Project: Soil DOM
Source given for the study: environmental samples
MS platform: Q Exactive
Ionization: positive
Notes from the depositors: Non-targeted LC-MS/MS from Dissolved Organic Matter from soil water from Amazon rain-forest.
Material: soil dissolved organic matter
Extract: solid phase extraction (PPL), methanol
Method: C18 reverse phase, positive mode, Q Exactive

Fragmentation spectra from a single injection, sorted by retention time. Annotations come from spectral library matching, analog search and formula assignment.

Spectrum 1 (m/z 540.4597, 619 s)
* 81.070,6 C6H9+
* 83.085,5 C6H11+
* 85.101,6 C6H13+
* 95.085,11 C7H11+
* 109.101,6 C8H13+
* 210.184,11 C13H24NO+
* 313.272,100 C19H37O3+
Assignment: Best ion formula, uncertain: C32H62NO5+. (p = 0.65)

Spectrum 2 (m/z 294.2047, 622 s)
* 161.096,25 C11H13O+ (C6H15NO2 lost)
* 165.054,14 C9H9O3+ (C8H19N lost)
* 173.132,8 C13H17+ (C4H11NO3 lost)
* 175.111,7 C12H15O+ (C5H13NO2 lost)
* 179.106,9 C11H15O2+ (C6H13NO lost)
* 203.106,44
* 221.116,100 C13H17O3+ (C4H11N lost)
Assignment: The ion is C17H28NO3+. Class: Benzene and substituted derivatives. (p = 1.00)

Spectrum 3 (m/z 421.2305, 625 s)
* 81.070,4 C6H9+
* 95.085,3 C7H11+
* 145.100,2 C11H13+
* 146.981,30 C2H5NaO4P+
* 203.043,5 C6H13NaO4P+
* 221.053,10 C6H15NaO5P+
* 287.126,4
* 321.142,25 C12H27NaO6P+ (C6H12O lost)
* 329.174,4
* 421.230,100 precursor
Assignment: C18H39NaO7P+; most likely C18H39O7P as [M+Na]+. No structure assigned. Class: Organic phosphoric acids and derivatives. (p = 0.95).
Possible structures for C18H39O7P [M+Na]+ (probability): Tri(butoxyethyl)phosphate, CCCCOCCOP(=O)(OCCOCCCC)OCCOCCCC (16%) | not listed (84%)

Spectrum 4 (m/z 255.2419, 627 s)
* 130.158,100 C8H20N+ (C7H11NO lost)
* 156.138,11 C9H18NO+ (C6H13N lost)
* 255.242,40 precursor
Assignment: C15H31N2O+; most likely C15H30N2O as [M+H]+. No structure assigned. Class: Organic carbonic acids and derivatives. (p = 0.99).
Possible structures for C15H30N2O [M+H]+ (probability): 1,1-dibutyl-3-cyclohexylurea, CCCCN(CCCC)C(=O)NC1CCCCC1 (25%) | 3-cyclohexyl-1,1-bis(2-methylpropyl)urea, CC(C)CN(CC(C)C)C(=O)NC1CCCCC1 (17%) | not listed (58%)

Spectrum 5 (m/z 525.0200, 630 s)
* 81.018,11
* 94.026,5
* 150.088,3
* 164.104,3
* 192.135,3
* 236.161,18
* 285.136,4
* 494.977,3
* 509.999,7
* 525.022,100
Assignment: No annotation.

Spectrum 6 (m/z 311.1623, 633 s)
* 222.103,46 C16H14O+•
* 223.111,4 C16H15O+ (C4H8O2 lost)
* 251.142,100 C18H19O+ (C2H4O2 lost)
* 279.136,75 C19H19O2+ (CH4O lost)
Assignment: The ion is C20H23O3+. (p = 0.99)

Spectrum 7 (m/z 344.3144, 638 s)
* 81.070,5 C6H9+
* 88.075,100 C4H10NO+
* 95.085,9 C7H11+
* 106.086,24 C4H12NO2+
* 277.215,12
* 283.262,48 C18H35O2+ (C2H7NO lost)
* 295.225,16
* 344.317,42 precursor
Assignment: C20H42NO3+; most likely C20H41NO3 as [M+H]+. No structure assigned. Class: Fatty Acyls. (p = 0.98).
Possible structures for C20H41NO3 [M+H]+ (probability): N,N-bis(2-hydroxyethyl)hexadecanamide, CCCCCCCCCCCCCCCC(=O)N(CCO)CCO (45%) | 2-(2-hydroxyethylamino)ethyl hexadecanoate, CCCCCCCCCCCCCCCC(=O)OCCNCCO (in silico) (5%) | not listed (50%)

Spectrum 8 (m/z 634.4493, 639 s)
* 85.101,18 C6H13+ (*CCCCCC)
* 87.044,21 C4H7O2+
* 89.059,100 C4H9O2+ (*CCOCCO)
* 121.064,25 C8H9O+
* 133.085,74 C6H13O3+ (*CCOCCOCCO)
* 147.079,14 C10H11O+
* 149.096,14 C10H13O+
* 177.112,20 C8H17O4+ (*CCOCCOCCOCCO)
* 247.205,21 C17H27O+ (*CCOc1ccc(CCCCCCCCC)cc1)
* 291.231,36 C19H31O2+ (*CCOCCOc1ccc(CCCCCCCCC)cc1)
Assignment: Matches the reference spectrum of Nonoxynol-9. Formula C33H60O10, ion [M+NH4]+, structure CCCCCCCCCc1ccc(OCCOCCOCCOCCOCCOCCOCCOCCOCCO)cc1. Compound class: Benzenoids / Phenol ethers.

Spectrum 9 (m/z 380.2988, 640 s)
* 85.101,29 C6H13+
* 87.044,6 C4H7O2+
* 89.059,42 C4H9O2+
* 117.054,100 C5H9O3+
* 133.085,22 C6H13O3+
* 163.096,7 C7H15O4+
* 177.111,5 C8H17O4+
* 195.122,27 C8H19O5+ (C11H23NO lost)
* 223.117,27 C9H19O6+ (C10H23N lost)
* 363.309,24
Assignment: C19H42NO6+; most likely C19H38O6 as [M+NH4]+. No structure assigned. (p = 0.99).
Possible structures for C19H38O6 [M+NH4]+ (probability): methyl 2-[2-[2-(2-decoxyethoxy)ethoxy]ethoxy]acetate, CCCCCCCCCCOCCOCCOCCOCC(=O)OC (46%) | not listed (54%)

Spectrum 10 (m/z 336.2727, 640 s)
* 85.101,20 C6H13+
* 87.044,6 C4H7O2+
* 89.059,11
* 107.070,5 C4H11O3+
* 117.054,100 C5H9O3+
* 119.070,4 C5H11O3+
* 151.096,10 C6H15O4+ (C11H23NO lost)
* 179.091,32 C7H15O5+ (C10H23N lost)
* 319.246,4 C17H35O5+ (NH3 lost)
Assignment: C17H38NO5+; most likely C17H34O5 as [M+NH4]+. No structure assigned. (p = 0.98).
Possible structures for C17H34O5 [M+NH4]+ (probability): methyl 2-[2-(2-decoxyethoxy)ethoxy]acetate, CCCCCCCCCCOCCOCCOCC(=O)OC (22%) | not listed (78%)

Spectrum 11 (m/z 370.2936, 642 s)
* 85.101,24 C6H13+
* 88.075,8
* 89.059,28
* 93.069,11 C7H9+
* 121.064,71 C8H9O+
* 133.085,17
* 139.075,9 C8H11O2+
* 147.080,5 C10H11O+
* 165.090,57 C10H13O2+
* 227.127,100 C12H19O4+ (C9H21N lost)
Assignment: The ion is C21H40NO4+. Class: Phenol ethers. (p = 1.00)

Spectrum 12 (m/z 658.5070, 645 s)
* 85.101,28 C6H13+
* 87.044,8 C4H7O2+
* 89.059,100 C4H9O2+
* 97.101,4 C7H13+
* 111.116,4 C8H15+
* 117.090,9 C6H13O2+
* 133.085,67 C6H13O3+
* 177.111,21 C8H17O4+
* 221.137,4 C10H21O5+
* 641.481,7 C33H69O11+ (NH3 lost)
Assignment: Level 3: related to the [M+NH4]+ ion of Polidocanol, CCCCCCCCCCCCOCCOCCOCCOCCOCCOCCOCCOCCOCCO, with +C3H6O (+58.0419 Da). That gives C33H68O11 ([M+NH4]+). The formula is firmer than the structure.

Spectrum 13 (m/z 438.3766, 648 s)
* 85.101,44 C6H13+
* 89.059,100
* 117.054,25 C5H9O3+
* 133.085,77
* 151.096,6 C6H15O4+
* 177.111,14
* 195.122,5 C8H19O5+
* 239.148,46 C10H23O6+ (C13H29N lost)
* 267.142,4
* 421.351,44 C23H49O6+ (NH3 lost)
Assignment: C23H52NO6+; most likely C23H48O6 as [M+NH4]+. No structure assigned. Class: Organooxygen compounds. (p = 0.98).
Possible structures for C23H48O6 [M+NH4]+ (probability): 2-[2-[2-[2-(2-tridecoxyethoxy)ethoxy]ethoxy]ethoxy]ethanol, CCCCCCCCCCCCCOCCOCCOCCOCCOCCO (30%) | not listed (70%)

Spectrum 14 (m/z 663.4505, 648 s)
* 327.076,23
* 383.139,40 C22H24O4P+
* 439.201,59 C26H32O4P+
* 495.264,100 C30H40O4P+ (C12H24 lost)
* 551.326,52 C34H48O4P+ (C8H16 lost)
* 607.388,29 C38H56O4P+ (C4H8 lost)
* 663.455,8 precursor
Assignment: Tris(2,4-di-tert-butylphenyl)phosphate, C42H63O4P, [M+H]+, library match (level 2). SMILES CC(C)(C)c1ccc(OP(=O)(Oc2ccc(C(C)(C)C)cc2C(C)(C)C)Oc2ccc(C(C)(C)C)cc2C(C)(C)C)c(C(C)(C)C)c1 No standard was run, so an isomer is possible. Class: Organic acids and derivatives / Organic phosphoric acids and derivatives.

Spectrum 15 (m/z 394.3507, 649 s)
* 85.101,65 C6H13+
* 89.059,100
* 91.054,17 C7H7+
* 92.057,9
* 117.054,71 C5H9O3+
* 133.085,56
* 177.111,14
* 195.122,87 C8H19O5+ (C13H29N lost)
* 223.117,17
* 377.325,68 C21H45O5+ (NH3 lost)
Assignment: C21H48NO5+; most likely C21H44O5 as [M+NH4]+. No structure assigned. Class: Organooxygen compounds. (p = 0.97).
Possible structures for C21H44O5 [M+NH4]+ (probability): 2-[2-[2-(2-tridecoxyethoxy)ethoxy]ethoxy]ethanol, CCCCCCCCCCCCCOCCOCCOCCOCCO (39%) | 2-[2-[2-[2-(11-methyldodecoxy)ethoxy]ethoxy]ethoxy]ethanol, CC(C)CCCCCCCCCCOCCOCCOCCOCCO (11%) | CCCCCCCCCC(C)CCOCCOCCOCCOCCO (in silico) (3%) | not listed (47%)

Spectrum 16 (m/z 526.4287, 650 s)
* 85.101,29 C6H13+
* 89.059,100
* 111.116,5 C8H15+
* 117.090,6 C6H13O2+
* 133.085,78
* 177.111,22
* 221.137,5
* 315.288,5
* 327.200,18 C14H31O8+ (C13H29N lost)
* 509.402,21 C27H57O8+ (NH3 lost)
Assignment: C27H60NO8+; most likely C27H56O8 as [M+NH4]+. No structure assigned. Class: Organooxygen compounds. (p = 0.96).
Possible structures for C27H56O8 [M+NH4]+ (probability): CCCCCCCCCCCCCOCCOCCOCCOCCOCCOCCOCCO (19%) | CCCCCCCCCCCC(C)OCCOCCOCCOCCOCCOCCOCCO (in silico) (10%) | not listed (71%)

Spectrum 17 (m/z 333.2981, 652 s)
* 85.101,61 C6H13+
* 89.059,100
* 107.070,8 C4H11O3+
* 117.054,6 C5H9O3+
* 133.085,23
* 151.096,60 C6H15O4+ (C13H26 lost)
* 166.985,16
Assignment: The ion is C19H41O4+. Class: Organooxygen compounds. (p = 1.00)

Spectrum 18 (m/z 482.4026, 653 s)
* 85.101,28 C6H13+
* 89.059,100
* 133.085,70
* 177.111,21
* 223.063,9
* 225.061,8
* 283.174,29 C12H27O7+ (C13H29N lost)
* 299.057,7
* 301.057,15
* 465.377,30 C25H53O7+ (NH3 lost)
Assignment: C25H56NO7+; most likely C25H52O7 as [M+NH4]+. No structure assigned. Class: Organooxygen compounds. (p = 0.97).
Possible structures for C25H52O7 [M+NH4]+ (probability): CCCCCCCCCCCCCOCCOCCOCCOCCOCCOCCO (30%) | CC(C)CCCCCCCCCCOCCOCCOCCOCCOCCOCCO (9%) | not listed (61%)

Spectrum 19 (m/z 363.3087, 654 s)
* 85.101,17 C6H13+
* 89.059,100
* 107.070,6 C4H11O3+
* 133.085,36
* 151.096,7 C6H15O4+
* 177.111,7
* 195.122,21 C8H19O5+ (C12H24 lost)
* 363.310,7 precursor
Assignment: The ion is C20H43O5+. Class: Organooxygen compounds. (p = 1.00)

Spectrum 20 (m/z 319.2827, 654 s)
* 85.101,18 C6H13+
* 89.059,100
* 107.070,5 C4H11O3+
* 133.085,20
* 151.096,29 C6H15O4+ (C12H24 lost)
Assignment: [M+H]+ of C18H38O4. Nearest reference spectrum Triethylene Glycol Monododecyl Ether, CCCCCCCCCCCCOCCOCCOCCO; the fit is partial, so an isomer is as likely. The spectrum does not place double bonds or branches.

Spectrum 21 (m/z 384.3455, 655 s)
* 81.070,45 C6H9+
* 83.085,16 C6H11+
* 95.085,50 C7H11+
* 109.101,30 C8H13+
* 111.116,18 C8H15+
* 123.116,18 C9H15+
* 228.195,50 C13H26NO2+ (C10H20O lost)
* 317.282,15 C22H37O+ (CH9NO2 lost)
* 335.293,100 C22H39O2+ (CH7NO lost)
* 352.319,61 C22H42NO2+ (CH4O lost)
Assignment: C23H46NO3+; most likely C23H45NO3 as [M+H]+. No structure assigned. (p = 0.75)

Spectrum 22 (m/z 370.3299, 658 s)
* 88.075,53 C4H10NO+
* 106.086,100 C4H12NO2+
* 309.277,16 C20H37O2+ (C2H7NO lost)
* 370.330,17 precursor
Assignment: [M+H]+ of FA 18:1 amide of diethanolamine, C22H43NO3. (p = 0.92)

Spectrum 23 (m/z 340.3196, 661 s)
* 81.070,67 C6H9+
* 83.085,80 C6H11+
* 95.085,58 C7H11+
* 97.101,100 C7H13+
* 109.101,38 C8H13+
* 111.116,60 C8H15+
* 123.116,35 C9H15+
* 141.127,27 C9H17O+ (C12H25NO lost)
* 305.282,41 C21H37O+ (H2O + NH3 lost)
* 340.322,45 precursor
Assignment: The ion is C21H42NO2+. (p = 0.99)

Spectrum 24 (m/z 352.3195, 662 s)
* 81.070,60 C6H9+
* 83.085,28 C6H11+
* 95.085,66 C7H11+
* 97.101,18 C7H13+
* 109.101,37 C8H13+
* 121.101,18 C9H13+
* 123.116,19 C9H15+
* 317.282,21 C22H37O+ (H2O + NH3 lost)
* 335.293,100 C22H39O2+ (NH3 lost)
* 352.320,24 precursor
Assignment: The ion is C22H42NO2+. (p = 1.00)

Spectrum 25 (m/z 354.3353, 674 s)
* 81.070,43 C6H9+
* 83.085,51 C6H11+
* 91.054,30 C7H7+
* 95.085,64 C7H11+
* 97.101,56 C7H13+
* 103.075,100 C5H11O2+
* 109.100,39 C8H13+
* 111.116,27 C8H15+
* 301.288,24 C22H37+ (2 H2O + NH3 lost)
* 319.297,22 C22H39O+ (H2O + NH3 lost)
Assignment: The ion is C22H44NO2+. (p = 0.99)

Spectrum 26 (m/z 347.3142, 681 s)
* 85.101,16 C6H13+
* 89.059,100
* 97.101,4 C7H13+
* 107.070,6 C4H11O3+
* 133.085,21
* 151.096,34 C6H15O4+ (C14H28 lost)
Assignment: The ion is C20H43O4+. Class: Organooxygen compounds. (p = 1.00)

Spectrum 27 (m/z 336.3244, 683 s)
* 81.070,91 C6H9+
* 83.085,56 C6H11+
* 95.085,100 C7H11+
* 97.101,53 C7H13+
* 109.101,65 C8H13+
* 121.100,34 C9H13+
* 123.116,34 C9H15+
* 301.287,50 C22H37+ (H2O + NH3 lost)
* 319.298,81 C22H39O+ (NH3 lost)
* 336.324,47 precursor
Assignment: The ion is C22H42NO+. (p = 0.99)

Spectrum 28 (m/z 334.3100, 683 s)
* 81.070,91 C6H9+
* 93.069,24 C7H9+
* 95.085,100 C7H11+
* 109.101,76 C8H13+
* 121.101,35 C9H13+
* 123.116,42 C9H15+
* 135.116,28 C10H15+ (C12H25NO lost)
* 149.132,26 C11H17+ (C11H23NO lost)
* 317.282,96 C22H37O+ (NH3 lost)
* 334.308,44 precursor
Assignment: The ion is C22H40NO+. (p = 1.00)

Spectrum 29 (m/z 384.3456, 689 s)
* 81.070,17 C6H9+
* 83.085,26 C6H11+
* 95.085,19 C7H11+
* 97.101,26 C7H13+
* 109.101,13 C8H13+
* 111.116,14 C8H15+
* 135.116,16 C10H15+
* 303.303,21 C22H39+ (CH7NO3 lost)
* 321.313,30 C22H41O+ (CH5NO2 lost)
* 338.340,100 C22H44NO+ (CH2O2 lost)
Assignment: C23H46NO3+; most likely C23H45NO3 as [M+H]+. No structure assigned. (p = 0.98).
Possible structures for C23H45NO3 [M+H]+ (probability): 23-amino-23-oxotricosanoic acid, NC(=O)CCCCCCCCCCCCCCCCCCCCCC(=O)O (14%) | not listed (86%)

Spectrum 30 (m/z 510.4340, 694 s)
* 83.085,7 C6H11+
* 85.101,11 C6H13+
* 89.059,100
* 91.909,7
* 133.085,55
* 177.112,13
* 225.217,7
* 229.891,7
* 283.174,31 C12H27O7+
* 493.403,9
Assignment: C27H60NO7+; most likely C27H56O7 as [M+NH4]+. No structure assigned. Class: Organooxygen compounds. (p = 0.96).
Possible structures for C27H56O7 [M+NH4]+ (probability): CCCCCCCCCCCCCCCOCCOCCOCCOCCOCCOCCO (50%) | not listed (50%)
